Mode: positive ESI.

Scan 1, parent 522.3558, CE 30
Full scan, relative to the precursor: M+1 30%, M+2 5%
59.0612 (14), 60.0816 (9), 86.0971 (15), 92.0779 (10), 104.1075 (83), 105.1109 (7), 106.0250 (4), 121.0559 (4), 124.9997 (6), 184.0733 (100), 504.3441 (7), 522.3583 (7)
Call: Lipid: LPC 18:1 (C26H52NO7P, [M+H]+). The chain is known only by its carbons and double bonds. It comes off at 6.4 min.
Annotated peaks: 60.0816 C3H10N+; 86.0971 C5H12N+; 104.1075 C5H14NO+; 124.9997 C2H6O4P+; 184.0733 C5H15NO4P+; 522.3583 precursor

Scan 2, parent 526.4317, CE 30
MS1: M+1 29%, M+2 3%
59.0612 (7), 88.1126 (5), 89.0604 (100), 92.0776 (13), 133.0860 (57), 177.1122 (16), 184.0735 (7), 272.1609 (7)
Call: C27H60NO8+; most likely C27H56O8 as [M+NH4]+. No structure assigned. Class: Organooxygen compounds. It comes off at 6.4 min.
Structure candidates for C27H56O8 [M+NH4]+, most likely first: 19% CCCCCCCCCCCCCOCCOCCOCCOCCOCCOCCOCCO; 10% CCCCCCCCCCCC(C)OCCOCCOCCOCCOCCOCCOCCO (in silico); 71% something else

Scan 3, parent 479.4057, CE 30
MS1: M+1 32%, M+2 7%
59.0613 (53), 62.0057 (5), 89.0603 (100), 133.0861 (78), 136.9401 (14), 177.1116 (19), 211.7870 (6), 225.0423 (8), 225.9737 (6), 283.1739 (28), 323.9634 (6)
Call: Ion formula C25H55N2O6+; adduct and structure open. Another ion of the same compound would help confirm this. It comes off at 6.4 min.
Annotated peaks: 59.0613 C2H7N2+

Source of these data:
Organism: Homo sapiens
Acquired on: Thermo Q Exactive Orbitrap
Study design: Untargeted lipidomics of three human cell types (THP1, K562 and mobilized peripheral blood CD34+ cells) at baseline, focusing on phospholipids relevant to endosomal antiviral immunity. The design compares cell types, each with three replicates, in both ionisation polarities.
Material: cultured cells
Strain: mobilized peripheral blood CD34+ cells
Sample metadata: chromatography: Reversed phase; ACQUITY UPLC HSS T3 (150 x 2.1mm,1.8um); group: mPB-CD34+
Project: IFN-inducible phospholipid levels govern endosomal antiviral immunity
